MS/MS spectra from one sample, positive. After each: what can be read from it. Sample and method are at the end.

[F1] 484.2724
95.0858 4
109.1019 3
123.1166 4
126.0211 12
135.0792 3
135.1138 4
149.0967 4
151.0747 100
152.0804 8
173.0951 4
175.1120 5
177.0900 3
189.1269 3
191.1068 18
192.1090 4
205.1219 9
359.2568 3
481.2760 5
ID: C25H42NO6S+; most likely C25H41NO6S as [M+H]+. No structure assigned. Retention 332 s.
Possible structures for C25H41NO6S [M+H]+ (probability): Cc1c(O)cc2c(c1C)OC(C)(CCCC(C)CCCC(C)C(=O)NCCS(=O)(=O)O)CC2 (in silico) 17% | something else 83%
Peak assignments: m/z 126.0211 C2H8NO3S+ | m/z 151.0747 C9H11O2+ | m/z 175.1120 C12H15O+ | m/z 191.1068 C12H15O2+ | m/z 205.1219 C13H17O2+

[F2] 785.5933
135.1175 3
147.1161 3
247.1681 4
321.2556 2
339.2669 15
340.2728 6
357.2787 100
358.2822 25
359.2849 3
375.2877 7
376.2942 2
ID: The ion is C48H81O8+. Class: Steroids and steroid derivatives. Retention 338 s.
Possible structures for C24H40O4 [2M+H]+ (probability): Deoxycholic acid, CC(CCC(=O)O)C1CCC2C3CCC4CC(O)CCC4(C)C3CC(O)C12C 30% | ChenoDeoxyCholic acid, CC(CCC(=O)O)C1CCC2C3C(O)CC4CC(O)CCC4(C)C3CCC12C 13% | Hyodeoxycholic acid, CC(CCC(=O)O)C1CCC2C3CC(O)C4CC(O)CCC4(C)C3CCC12C 5% | CC(CCC(=O)O)C1CCC2C3CCC4CC(O)CCC4(C)C3C(O)CC12C 4% | 1beta,3alpha-Dihydroxy-5beta-cholan-24-oic Acid, CC(CCC(=O)O)C1CCC2C3CCC4CC(O)CC(O)C4(C)C3CCC12C 3% | something else 45%
Peak assignments: m/z 247.1681 C16H23O2+ | m/z 339.2669 C24H35O+ | m/z 357.2787 C24H37O2+ | m/z 375.2877 C24H39O3+

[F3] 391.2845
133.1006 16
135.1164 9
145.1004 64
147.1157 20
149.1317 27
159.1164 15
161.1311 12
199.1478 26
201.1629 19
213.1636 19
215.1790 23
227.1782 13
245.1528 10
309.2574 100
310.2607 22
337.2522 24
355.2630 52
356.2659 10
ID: 12-Ketolithocholic acid, C24H38O4, [M+H]+, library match (level 2). SMILES CC(CCC(=O)O)C1CCC2C3CCC4CC(O)CCC4(C)C3CC(=O)C12C. Retention 341 s.
Peak assignments: m/z 133.1006 C10H13+ | m/z 135.1164 C10H15+ | m/z 145.1004 C11H13+ | m/z 147.1157 C11H15+ | m/z 149.1317 C11H17+ | m/z 159.1164 C12H15+ | m/z 161.1311 C12H17+ | m/z 199.1478 C15H19+ | m/z 201.1629 C15H21+ | m/z 213.1636 C16H21+ | m/z 215.1790 C16H23+ | m/z 227.1782 C17H23+ | m/z 245.1528 C16H21O2+ | m/z 309.2574 C23H33+ (CH6O4 lost) | m/z 337.2522 C24H33O+ (3 H2O lost) | m/z 355.2630 C24H35O2+ (2 H2O lost)

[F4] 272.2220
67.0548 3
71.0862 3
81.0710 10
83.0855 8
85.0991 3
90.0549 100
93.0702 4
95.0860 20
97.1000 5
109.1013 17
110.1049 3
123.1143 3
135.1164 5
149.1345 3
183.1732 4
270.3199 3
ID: C15H29NO3, [M+H]+, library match (level 2). SMILES CCCCCCCCCCCC(=O)NC(C)C(=O)O Chain, branch and double-bond positions are not determined. Retention 382 s.
Peak assignments: m/z 83.0855 C6H11+ | m/z 90.0549 C3H8NO2+ | m/z 93.0702 C7H9+ | m/z 95.0860 C7H11+ | m/z 97.1000 C7H13+ | m/z 109.1013 C8H13+ | m/z 183.1732 C12H23O+ (C3H7NO2 lost)

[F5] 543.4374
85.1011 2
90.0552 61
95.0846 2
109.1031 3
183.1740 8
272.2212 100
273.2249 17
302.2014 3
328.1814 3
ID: The ion is C30H59N2O6+. Class: Carboxylic acids and derivatives. Retention 384 s.
Peak assignments: m/z 90.0552 C3H8NO2+ | m/z 183.1740 C12H23O+ | m/z 272.2212 C15H30NO3+

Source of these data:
Sample origin: Mus musculus
Acquired on: impact
Study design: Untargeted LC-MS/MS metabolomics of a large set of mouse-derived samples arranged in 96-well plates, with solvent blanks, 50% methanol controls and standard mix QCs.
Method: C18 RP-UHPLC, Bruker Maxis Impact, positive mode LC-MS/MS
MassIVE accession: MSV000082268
